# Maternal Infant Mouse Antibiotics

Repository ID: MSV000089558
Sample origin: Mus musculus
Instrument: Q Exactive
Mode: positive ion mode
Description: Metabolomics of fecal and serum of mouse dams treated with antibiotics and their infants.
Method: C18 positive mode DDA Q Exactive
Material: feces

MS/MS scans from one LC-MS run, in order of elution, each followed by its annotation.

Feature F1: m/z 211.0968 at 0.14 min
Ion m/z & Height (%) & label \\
105.034 & 54 & C7H5O+ \\
106.037 & 4 &  \\
149.060 & 100 & C9H9O2+ \\
150.063 & 12 &  \\
151.039 & 3 &  \\
Call: Ion C11H15O4+, likely [M+H]+ of C11H14O4; structure open. Likely class: Benzene and substituted derivatives.
Structure candidates for C11H14O4 [M+H]+, most likely first: 2-(2-Hydroxyethoxy)ethyl benzoate, O=C(OCCOCCO)c1ccccc1: 0.57 | other: 0.43

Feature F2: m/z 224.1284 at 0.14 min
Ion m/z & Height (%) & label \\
58.066 & 14 & C3H8N+ \\
60.081 & 8 & C3H10N+ \\
79.055 & 11 & C6H7+ \\
93.070 & 33 & C7H9+ \\
119.049 & 4 & C8H7O+ \\
121.065 & 20 & C8H9O+ \\
137.964 & 5 &  \\
141.959 & 5 &  \\
155.975 & 12 &  \\
156.983 & 7 &  \\
165.055 & 40 & C9H9O3+ \\
177.956 & 5 &  \\
200.972 & 11 &  \\
224.128 & 100 & C12H18NO3+ precursor \\
Call: The ion is C12H18NO3+.

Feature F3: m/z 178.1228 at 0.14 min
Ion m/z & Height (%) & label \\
58.066 & 16 & C3H8N+ \\
59.050 & 4 & C3H7O+ \\
73.029 & 14 &  \\
91.054 & 12 & C7H7+ \\
105.034 & 100 & C7H5O+ \\
106.037 & 5 &  \\
115.979 & 5 &  \\
119.049 & 42 & C8H7O+ \\
125.114 & 5 &  \\
131.974 & 21 &  \\
137.964 & 5 &  \\
141.959 & 5 &  \\
160.040 & 8 &  \\
178.123 & 81 & C11H16NO+ precursor \\
Call: The ion is C11H16NO+.
Structure candidates, most likely first: trimethyl(phenacyl)azanium, C[N+](C)(C)CC(=O)c1ccccc1 as [M]+: 0.30 | Rebemide, CCN(CC)C(=O)c1ccccc1 as [M+H]+: 0.12 | other: 0.58

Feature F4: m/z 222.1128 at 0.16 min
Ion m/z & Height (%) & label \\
58.066 & 59 & C3H8N+ \\
91.054 & 19 & C7H7+ \\
93.070 & 17 & C7H9+ \\
101.060 & 9 & C5H9O2+ \\
119.049 & 64 & C8H7O+ \\
121.065 & 17 & C8H9O+ \\
135.044 & 15 & C8H7O2+ \\
149.024 & 10 & C8H5O3+ \\
155.975 & 15 &  \\
163.039 & 12 & C9H7O3+ \\
165.055 & 22 & C9H9O3+ \\
178.123 & 54 & C11H16NO+ \\
200.973 & 11 &  \\
222.113 & 100 & C12H16NO3+ precursor \\
Call: The ion is C12H16NO3+.

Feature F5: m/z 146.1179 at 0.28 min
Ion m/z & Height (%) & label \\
60.081 & 33 &  \\
72.081 & 22 & C4H10N+ \\
84.045 & 100 & C4H6NO+ \\
84.081 & 71 & C5H10N+ \\
86.060 & 10 &  \\
87.044 & 64 &  \\
88.039 & 6 &  \\
100.112 & 38 & C6H14N+ \\
102.055 & 33 & C4H8NO2+ \\
119.030 & 10 &  \\
128.107 & 45 & C7H14NO+ \\
130.050 & 38 &  \\
130.087 & 36 & C6H12NO2+ \\
146.118 & 92 & C7H16NO2+ precursor \\
Call: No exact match. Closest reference: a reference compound, CC(O)CNC(C)C(=O)O ([M+H]+ 148.0968), shifted by -1.9793 (+CH2 -O). Likely C7H15NO2, observed as [M+H]+. The scaffold is a hypothesis.

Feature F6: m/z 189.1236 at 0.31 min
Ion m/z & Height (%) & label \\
60.081 & 51 & C3H10N+ \\
72.081 & 22 & C4H10N+ \\
84.045 & 8 & C4H6NO+ \\
84.081 & 13 & C5H10N+ \\
85.029 & 7 & C4H5O2+ \\
100.076 & 15 & C5H10NO+ \\
102.055 & 7 & C4H8NO2+ \\
126.092 & 6 & C7H12NO+ \\
130.050 & 100 & C5H8NO3+ \\
130.086 & 10 & C6H12NO2+ \\
131.053 & 5 &  \\
144.102 & 5 & C7H14NO2+ \\
171.149 & 6 &  \\
189.124 & 9 & C8H17N2O3+ precursor \\
Call: The ion is C8H17N2O3+.

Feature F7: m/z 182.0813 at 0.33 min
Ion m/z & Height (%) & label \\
87.044 & 11 & C4H7O2+ \\
91.054 & 6 & C7H7+ benzyl/tropylium \\
96.045 & 13 & C5H6NO+ \\
113.964 & 49 &  \\
119.049 & 24 & C8H7O+ \\
123.044 & 36 & C7H7O2+ \\
131.974 & 9 &  \\
136.076 & 100 & C8H10NO+ tyrosine immonium \\
137.046 & 15 &  \\
137.079 & 10 &  \\
141.959 & 12 &  \\
147.044 & 19 & C9H7O2+ \\
165.055 & 40 & C9H9O3+ \\
182.081 & 13 & C9H12NO3+ precursor \\
Call: Best structure, with high confidence: Tyrosine, NC(Cc1ccc(O)cc1)C(=O)O (C9H11NO3, [M+H]+). Likely class: Carboxylic acids and derivatives.
Structure candidates for C9H11NO3 [M+H]+, most likely first: Tyrosine, NC(Cc1ccc(O)cc1)C(=O)O: 0.93 | other: 0.07

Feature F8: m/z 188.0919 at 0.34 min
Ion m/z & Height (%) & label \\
60.081 & 18 & C3H10N+ \\
70.066 & 26 & C4H8N+ \\
72.081 & 54 & C4H10N+ \\
84.045 & 36 & C4H6NO+ \\
84.081 & 19 & C5H10N+ \\
100.076 & 20 & C5H10NO+ \\
112.076 & 18 & C6H10NO+ \\
118.086 & 25 & C5H12NO2+ \\
128.071 & 25 & C6H10NO2+ \\
130.050 & 100 & C5H8NO3+ \\
142.050 & 17 & C6H8NO3+ \\
142.086 & 18 & C7H12NO2+ \\
144.102 & 25 & C7H14NO2+ \\
170.081 & 17 & C8H12NO3+ \\
Call: Ion C8H14NO4+, likely [M+H]+ of C8H13NO4; structure open. Likely class: Carboxylic acids and derivatives.
Structure candidates for C8H13NO4 [M+H]+, most likely first: 2-(prop-1-en-2-ylamino)pentanedioic acid, C=C(C)NC(CCC(=O)O)C(=O)O: 0.19 | other: 0.81

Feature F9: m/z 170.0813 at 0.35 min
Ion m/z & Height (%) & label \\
70.066 & 18 & C4H8N+ \\
84.045 & 9 & C4H6NO+ \\
100.076 & 16 & C5H10NO+ \\
100.112 & 7 &  \\
111.044 & 7 & C6H7O2+ \\
112.076 & 9 & C6H10NO+ \\
125.071 & 11 &  \\
126.055 & 8 & C6H8NO2+ \\
128.071 & 6 & C6H10NO2+ \\
130.050 & 10 & C5H8NO3+ \\
134.060 & 18 & C8H8NO+ \\
152.071 & 100 & C8H10NO2+ \\
153.074 & 8 &  \\
170.081 & 37 & C8H12NO3+ precursor \\
Call: The ion is C8H12NO3+.

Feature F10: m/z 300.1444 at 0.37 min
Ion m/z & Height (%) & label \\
97.029 & 4 &  \\
121.065 & 100 & C8H9O+ \\
122.027 & 3 &  \\
122.068 & 9 &  \\
139.039 & 4 &  \\
144.066 & 5 & C6H10NO3+ \\
150.092 & 37 & C9H12NO+ \\
151.095 & 3 &  \\
162.076 & 8 & C6H12NO4+ \\
264.123 & 6 & C14H18NO4+ \\
282.134 & 86 & C14H20NO5+ \\
283.138 & 14 &  \\
300.145 & 14 & C14H22NO6+ precursor \\
Call: Ion C14H22NO6+, likely [M+H]+ of C14H21NO6; structure open.
Structure candidates for C14H21NO6 [M+H]+, most likely first: OCC1OC(O)(CNCCc2ccc(O)cc2)C(O)C1O (in silico): 0.07 | O=C(CNCCc1ccc(O)cc1)C(O)C(O)C(O)CO (in silico): 0.07 | other: 0.86

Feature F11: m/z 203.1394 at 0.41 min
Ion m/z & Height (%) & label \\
70.066 & 4 & C4H8N+ \\
84.081 & 4 &  \\
86.060 & 8 & C4H8NO+ \\
86.097 & 100 & C5H12N+ \\
87.100 & 6 &  \\
90.055 & 6 & C3H8NO2+ \\
109.065 & 4 & C7H9O+ \\
112.112 & 7 & C7H14N+ \\
114.055 & 7 & C5H8NO2+ \\
116.071 & 4 &  \\
140.071 & 8 & C7H10NO2+ \\
144.066 & 10 & C6H10NO3+ \\
157.076 & 16 &  \\
158.118 & 43 & C8H16NO2+ \\
Call: The ion is C9H19N2O3+.

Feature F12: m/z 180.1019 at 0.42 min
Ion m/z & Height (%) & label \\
95.061 & 2 &  \\
105.034 & 5 & C7H5O+ \\
111.969 & 7 &  \\
112.967 & 2 &  \\
121.065 & 4 & C8H9O+ \\
122.060 & 1 &  \\
123.044 & 2 & C7H7O2+ \\
136.076 & 4 & C8H10NO+ \\
139.039 & 3 &  \\
139.963 & 2 &  \\
150.055 & 45 & C8H8NO2+ \\
162.091 & 2 &  \\
180.102 & 100 & C10H14NO2+ precursor \\
Call: The ion is C10H14NO2+.

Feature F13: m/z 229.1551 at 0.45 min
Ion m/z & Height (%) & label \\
58.066 & 1 & C3H8N+ \\
60.081 & 3 & C3H10N+ \\
70.066 & 7 & C4H8N+ \\
72.081 & 3 & C4H10N+ \\
84.081 & 3 & C5H10N+ \\
100.076 & 4 & C5H10NO+ \\
114.055 & 1 & C5H8NO2+ \\
114.091 & 2 & C6H12NO+ \\
124.076 & 1 & C7H10NO+ \\
126.092 & 4 & C7H12NO+ \\
142.087 & 13 & C7H12NO2+ \\
143.090 & 1 &  \\
170.081 & 1 & C8H12NO3+ \\
229.155 & 100 & C11H21N2O3+ precursor \\
Call: The ion is C11H21N2O3+. Likely class: Carboxylic acids and derivatives.

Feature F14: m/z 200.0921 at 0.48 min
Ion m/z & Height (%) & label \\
70.066 & 17 & C4H8N+ \\
86.097 & 23 & C5H12N+ \\
113.060 & 16 & C6H9O2+ \\
122.060 & 18 & C7H8NO+ \\
128.951 & 25 &  \\
131.974 & 28 &  \\
136.076 & 32 & C8H10NO+ \\
140.071 & 69 & C7H10NO2+ \\
154.087 & 45 & C8H12NO2+ \\
164.071 & 15 & C9H10NO2+ \\
182.081 & 100 & C9H12NO3+ \\
183.065 & 15 & C9H11O4+ \\
184.097 & 21 &  \\
200.092 & 55 & C9H14NO4+ precursor \\
Call: Ion C9H14NO4+, likely [M+H]+ of C9H13NO4; structure open.

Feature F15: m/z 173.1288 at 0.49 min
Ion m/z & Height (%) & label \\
60.081 & 5 &  \\
72.081 & 22 & C4H10N+ \\
86.097 & 11 & C5H12N+ \\
95.086 & 5 &  \\
105.935 & 4 &  \\
113.107 & 5 & C6H13N2+ \\
114.092 & 100 & C6H12NO+ \\
115.095 & 6 &  \\
128.951 & 10 &  \\
131.118 & 53 & C6H15N2O+ \\
139.076 & 3 &  \\
146.962 & 5 &  \\
156.139 & 10 &  \\
173.129 & 10 & C8H17N2O2+ precursor \\
Call: Formula C8H16N2O2, ion [M+H]+. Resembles N-(4-acetamidobutyl)acetamide (CC(=O)NCCCCNC(C)=O) but not peak for peak; possibly an isomer. (Carboxylic acids and derivatives)

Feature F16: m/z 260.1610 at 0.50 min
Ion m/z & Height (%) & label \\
83.061 & 38 & C4H7N2+ \\
84.045 & 58 & C4H6NO+ \\
84.081 & 17 & C5H10N+ \\
86.097 & 83 & C5H12N+ \\
130.050 & 11 & C5H8NO3+ \\
132.102 & 54 & C6H14NO2+ \\
142.050 & 12 & C6H8NO3+ \\
143.118 & 23 & C7H15N2O+ \\
144.102 & 18 & C7H14NO2+ \\
196.145 & 22 & C10H18N3O+ \\
197.129 & 76 & C10H17N2O2+ \\
242.150 & 100 & C11H20N3O3+ \\
243.134 & 56 & C11H19N2O4+ \\
243.154 & 18 &  \\
Call: Ion C11H22N3O4+, likely [M+H]+ of C11H21N3O4; structure open. Likely class: Carboxylic acids and derivatives.
Structure candidates for C11H21N3O4 [M+H]+, most likely first: Gln-Ile, CCC(C)C(NC(=O)C(N)CCC(N)=O)C(=O)O: 0.10 | Gln-Leu, CC(C)CC(NC(=O)C(N)CCC(N)=O)C(=O)O: 0.06 | other: 0.84

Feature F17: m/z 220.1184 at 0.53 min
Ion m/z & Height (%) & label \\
60.045 & 6 &  \\
72.045 & 9 & C3H6NO+ \\
85.065 & 7 & C5H9O+ \\
86.097 & 6 & C5H12N+ \\
90.055 & 100 & C3H8NO2+ \\
98.024 & 8 & C4H4NO2+ \\
103.076 & 7 & C5H11O2+ \\
116.034 & 15 & C4H6NO3+ \\
124.076 & 12 & C7H10NO+ \\
142.087 & 6 & C7H12NO2+ \\
184.097 & 22 & C9H14NO3+ \\
202.017 & 11 &  \\
202.108 & 31 & C9H16NO4+ \\
220.118 & 36 & C9H18NO5+ precursor \\
Call: Neutral formula C9H17NO5 ([M+H]+); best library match pantothenic acid, SMILES CC(C)(CO)C(O)C(=O)NCCC(=O)O. Belongs to Organooxygen compounds.

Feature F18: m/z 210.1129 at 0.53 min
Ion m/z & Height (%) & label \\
87.044 & 6 & C4H7O2+ \\
105.034 & 61 & C7H5O+ \\
105.070 & 4 & C8H9+ \\
110.060 & 7 & C6H8NO+ \\
121.065 & 43 & C8H9O+ \\
122.069 & 5 &  \\
126.022 & 6 &  \\
149.060 & 96 & C9H9O2+ \\
150.063 & 6 &  \\
152.071 & 5 & C8H10NO2+ \\
164.107 & 100 & C10H14NO+ \\
165.110 & 14 &  \\
192.102 & 6 & C11H14NO2+ \\
210.113 & 35 & C11H16NO3+ precursor \\
Call: Ion C11H16NO3+, likely [M+H]+ of C11H15NO3; structure open.
Structure candidates for C11H15NO3 [M+H]+, most likely first: 2-(2-hydroxyethylamino)-2-phenylpropanoic acid, CC(NCCO)(C(=O)O)c1ccccc1: 0.28 | 2-(2-hydroxyethylamino)-3-phenylpropanoic acid, O=C(O)C(Cc1ccccc1)NCCO: 0.10 | other: 0.62

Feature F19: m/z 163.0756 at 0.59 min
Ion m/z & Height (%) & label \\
84.960 & 3 &  \\
95.049 & 4 & C6H7O+ \\
105.034 & 100 & C7H5O+ \\
106.037 & 6 &  \\
116.071 & 7 &  \\
123.044 & 25 & C7H7O2+ \\
163.076 & 27 & C10H11O2+ precursor \\
Call: Ion C10H11O2+, likely [M+H]+ of C10H10O2; structure open.
Structure candidates, most likely first: CC(C)C(=O)c1ccc(O)c(O)c1 as [M+H-H2O]+: 0.16 | Allyl benzoate, C=CCOC(=O)c1ccccc1 as [M+H]+: 0.16 | Benzoylacetone, CC(=O)CC(=O)c1ccccc1 as [M+H]+: 0.05 | other: 0.63

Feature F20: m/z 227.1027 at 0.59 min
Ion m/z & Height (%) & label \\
70.066 & 100 & C4H8N+ \\
84.045 & 25 & C4H6NO+ \\
86.097 & 8 & C5H12N+ \\
87.044 & 7 &  \\
90.977 & 11 &  \\
116.071 & 42 & C5H10NO2+ \\
133.032 & 17 &  \\
142.086 & 6 &  \\
146.060 & 14 &  \\
149.060 & 17 &  \\
170.081 & 6 &  \\
181.097 & 20 & C9H13N2O2+ \\
209.092 & 37 & C10H13N2O3+ \\
227.102 & 12 & C10H15N2O4+ precursor \\
Call: Level 3: C10H14N2O4 | [M+H]+ | PyroGlu-Pro or isomer | O=C1CCC(C(=O)N2CCCC2C(=O)O)N1. Compound class: Carboxylic acids and derivatives.

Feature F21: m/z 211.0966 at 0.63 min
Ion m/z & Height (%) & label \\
105.034 & 63 & C7H5O+ \\
106.037 & 3 &  \\
126.022 & 6 &  \\
149.060 & 100 & C9H9O2+ \\
150.063 & 11 &  \\
Call: Ion C11H15O4+, likely [M+H]+ of C11H14O4; structure open. Likely class: Benzene and substituted derivatives.
Structure candidates for C11H14O4 [M+H]+, most likely first: 2-(2-Hydroxyethoxy)ethyl benzoate, O=C(OCCOCCO)c1ccccc1: 0.57 | other: 0.43

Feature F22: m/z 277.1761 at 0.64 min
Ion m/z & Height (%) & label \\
70.066 & 15 & C4H8N+ \\
100.076 & 88 & C5H10NO+ \\
116.071 & 55 & C5H10NO2+ \\
118.086 & 100 & C5H12NO2+ \\
119.090 & 8 &  \\
136.076 & 33 & C8H10NO+ \\
149.024 & 10 & C8H5O3+ \\
153.042 & 8 &  \\
154.050 & 14 &  \\
232.064 & 8 &  \\
259.145 & 16 &  \\
259.165 & 8 & C12H23N2O4+ \\
260.149 & 10 &  \\
277.176 & 36 & C12H25N2O5+ precursor \\
Call: Ion C12H25N2O5+, likely [M+H]+ of C12H24N2O5; structure open. Likely class: Carboxylic acids and derivatives.

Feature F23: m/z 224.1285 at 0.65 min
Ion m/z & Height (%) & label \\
58.066 & 18 & C3H8N+ \\
60.081 & 9 & C3H10N+ \\
79.054 & 13 & C6H7+ \\
93.070 & 39 & C7H9+ \\
120.081 & 23 & C8H10N+ \\
121.065 & 24 & C8H9O+ \\
123.044 & 9 & C7H7O2+ \\
155.975 & 9 &  \\
160.112 & 7 & C11H14N+ \\
165.055 & 51 & C9H9O3+ \\
177.957 & 8 &  \\
178.050 & 15 &  \\
178.123 & 9 & C11H16NO+ \\
224.128 & 100 & C12H18NO3+ precursor \\
Call: Tentative composition C12H18NO3+.

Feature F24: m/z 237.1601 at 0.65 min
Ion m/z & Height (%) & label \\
59.050 & 19 & C3H7O+ \\
72.081 & 53 & C4H10N+ \\
105.034 & 65 & C7H5O+ \\
107.049 & 37 & C7H7O+ \\
120.081 & 69 & C8H10N+ \\
148.991 & 14 &  \\
149.060 & 73 & C9H9O2+ \\
163.076 & 47 & C10H11O2+ \\
192.066 & 11 &  \\
192.102 & 12 & C11H14NO2+ \\
220.133 & 100 & C13H18NO2+ \\
221.012 & 11 &  \\
221.137 & 13 &  \\
237.160 & 62 & C13H21N2O2+ precursor \\
Call: Ion C13H21N2O2+, likely [M+H]+ of C13H20N2O2; structure open.
Structure candidates for C13H20N2O2 [M+H]+, most likely first: N-(4-aminobutyl)-3-(4-hydroxyphenyl)propanimidic acid, NCCCCNC(=O)CCc1ccc(O)cc1: 0.52 | N-(4-aminobutyl)-3-(2-hydroxyphenyl)propanamide, NCCCCNC(=O)CCc1ccccc1O: 0.09 | other: 0.39

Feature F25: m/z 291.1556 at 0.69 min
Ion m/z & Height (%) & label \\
70.066 & 45 & C4H8N+ \\
84.081 & 15 & C5H10N+ \\
86.060 & 100 & C4H8NO+ \\
86.097 & 23 & C5H12N+ \\
102.055 & 21 & C4H8NO2+ \\
112.087 & 13 &  \\
116.071 & 11 & C5H10NO2+ \\
130.065 & 8 & C9H8N+ \\
132.066 & 90 & C5H10NO3+ \\
132.102 & 14 & C6H14NO2+ \\
159.092 & 11 & C10H11N2+ \\
245.150 & 16 & C11H21N2O4+ \\
273.145 & 7 & C12H21N2O5+ \\
291.156 & 9 & C12H23N2O6+ precursor \\
Call: Ion C12H23N2O6+, likely [M+H]+ of C12H22N2O6; structure open.
Structure candidates for C12H22N2O6 [M+H]+, most likely first: CCC(C)C(NC(=O)CNC(C(=O)O)C(C)O)C(=O)O (in silico): 0.07 | CC(C)CC(NC(=O)CNC(C(=O)O)C(C)O)C(=O)O (in silico): 0.06 | other: 0.87

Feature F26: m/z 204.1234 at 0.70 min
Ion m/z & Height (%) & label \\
69.070 & 37 & C5H9+ \\
86.097 & 41 & C5H12N+ \\
100.039 & 97 & C4H6NO2+ \\
101.023 & 19 & C4H5O3+ \\
109.065 & 22 & C7H9O+ \\
118.050 & 18 & C4H8NO3+ \\
132.102 & 15 & C6H14NO2+ \\
146.060 & 41 &  \\
168.102 & 25 & C9H14NO2+ \\
169.086 & 15 & C9H13O3+ \\
186.113 & 100 & C9H16NO3+ \\
187.116 & 15 &  \\
188.071 & 52 &  \\
204.124 & 18 & C9H18NO4+ precursor \\
Call: The ion is C9H18NO4+.

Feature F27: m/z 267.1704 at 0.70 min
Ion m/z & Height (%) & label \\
72.081 & 28 & C4H10N+ \\
105.034 & 19 & C7H5O+ \\
107.049 & 16 & C7H7O+ \\
121.065 & 8 & C8H9O+ \\
123.044 & 100 & C7H7O2+ \\
137.060 & 20 & C8H9O2+ \\
163.075 & 15 & C10H11O2+ \\
165.055 & 48 & C9H9O3+ \\
179.071 & 10 & C10H11O3+ \\
206.118 & 75 & C12H16NO2+ \\
207.121 & 8 &  \\
250.108 & 8 &  \\
250.144 & 40 & C14H20NO3+ \\
267.171 & 28 & C14H23N2O3+ precursor \\
Call: The ion is C14H23N2O3+. Likely class: Phenols.

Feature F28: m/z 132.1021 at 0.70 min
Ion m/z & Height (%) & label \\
70.066 & 37 & C4H8N+ \\
72.081 & 17 & C4H10N+ \\
72.937 & 8 &  \\
74.024 & 8 & C2H4NO2+ \\
86.060 & 6 & C4H8NO+ \\
86.097 & 100 & C5H12N+ \\
87.100 & 6 &  \\
90.055 & 8 & C3H8NO2+ \\
97.008 & 9 &  \\
106.992 & 20 &  \\
113.964 & 18 &  \\
114.092 & 20 & C6H12NO+ \\
116.071 & 18 & C5H10NO2+ \\
125.003 & 16 &  \\
Call: The ion is C6H14NO2+. Possibly formed in the source.

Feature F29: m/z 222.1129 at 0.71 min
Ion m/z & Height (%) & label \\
58.066 & 51 & C3H8N+ \\
91.054 & 16 & C7H7+ \\
93.070 & 17 & C7H9+ \\
101.060 & 10 & C5H9O2+ \\
119.049 & 50 & C8H7O+ \\
120.081 & 11 & C8H10N+ \\
121.065 & 12 & C8H9O+ \\
135.044 & 15 & C8H7O2+ \\
158.097 & 9 & C11H12N+ \\
163.039 & 9 & C9H7O3+ \\
165.055 & 26 & C9H9O3+ \\
176.107 & 38 & C11H14NO+ \\
178.123 & 51 & C11H16NO+ \\
222.113 & 100 & C12H16NO3+ precursor \\
Call: The ion is C12H16NO3+.

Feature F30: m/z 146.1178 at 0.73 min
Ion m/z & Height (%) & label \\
72.081 & 5 & C4H10N+ \\
84.045 & 10 & C4H6NO+ \\
84.081 & 11 & C5H10N+ \\
86.097 & 100 & C5H12N+ \\
87.100 & 6 &  \\
100.112 & 11 & C6H14N+ \\
102.055 & 3 &  \\
123.965 & 6 &  \\
128.050 & 4 &  \\
130.050 & 3 &  \\
130.087 & 6 & C6H12NO2+ \\
146.118 & 6 & C7H16NO2+ precursor \\
Call: The ion is C7H16NO2+. Likely class: Carboxylic acids and derivatives.

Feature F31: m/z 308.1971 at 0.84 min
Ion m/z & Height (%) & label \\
69.070 & 2 & C5H9+ \\
72.081 & 1 & C4H10N+ \\
84.081 & 4 & C5H10N+ \\
86.097 & 3 & C5H12N+ \\
137.108 & 13 & C8H13N2+ \\
220.181 & 2 & C13H22N3+ \\
221.165 & 6 & C13H21N2O+ \\
236.128 & 4 & C13H18NO3+ \\
261.160 & 3 & C15H21N2O2+ \\
262.191 & 3 & C15H24N3O+ \\
264.207 & 10 & C15H26N3O+ \\
265.211 & 2 &  \\
266.187 & 6 & C14H24N3O2+ \\
308.197 & 100 & C16H26N3O3+ precursor \\
Call: Ion C16H26N3O3+, likely [M+H]+ of C16H25N3O3; structure open. Likely class: Carboxylic acids and derivatives.
Structure candidates for C16H25N3O3 [M+H]+, most likely first: CC(=O)NC(CCCCNCCCc1cccnc1)C(=O)O (in silico): 0.15 | CC(=O)NC(CCCCN=c1cc(C)n(C)c(C)c1)C(=O)O (in silico): 0.03 | other: 0.82

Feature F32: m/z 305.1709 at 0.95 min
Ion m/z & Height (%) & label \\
82.065 & 6 & C5H8N+ \\
84.081 & 7 & C5H10N+ \\
86.097 & 16 & C5H12N+ \\
90.977 & 7 &  \\
100.076 & 100 & C5H10NO+ \\
101.079 & 6 &  \\
116.071 & 11 & C5H10NO2+ \\
123.044 & 5 & C7H7O2+ \\
132.102 & 10 & C6H14NO2+ \\
146.081 & 63 & C6H12NO3+ \\
167.070 & 5 & C9H11O3+ \\
259.166 & 26 & C12H23N2O4+ \\
287.162 & 9 & C13H23N2O5+ \\
305.170 & 15 & C13H25N2O6+ precursor \\
Call: Ion C13H25N2O6+, likely [M+H]+ of C13H24N2O6; structure open. Likely class: Carboxylic acids and derivatives.
Structure candidates for C13H24N2O6 [M+H]+, most likely first: CCC(C)C(NC(=O)C(NC(C)C(=O)O)C(C)O)C(=O)O (in silico): 0.05 | CCC(C)C(NC(=O)C(C)NC(C(=O)O)C(C)O)C(=O)O (in silico): 0.05 | other: 0.90

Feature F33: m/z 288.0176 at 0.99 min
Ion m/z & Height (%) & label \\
70.065 & 4 &  \\
72.081 & 5 &  \\
90.977 & 20 &  \\
116.071 & 4 &  \\
130.087 & 5 &  \\
144.102 & 6 &  \\
149.060 & 4 & C9H9O2+ \\
162.055 & 56 & C9H8NO2+ \\
208.884 & 4 &  \\
220.935 & 4 &  \\
242.012 & 100 & C9H8NO5S+ \\
243.016 & 12 &  \\
261.055 & 14 &  \\
270.007 & 5 & C10H8NO6S+ \\
Call: Ion C10H10NO7S+, likely [M+H]+ of C10H9NO7S; structure open.
Structure candidates for C10H9NO7S [M+H]+, most likely first: O=C(O)CC1C(=O)Nc2ccc(OS(=O)(=O)O)cc21 (in silico): 0.11 | other: 0.89
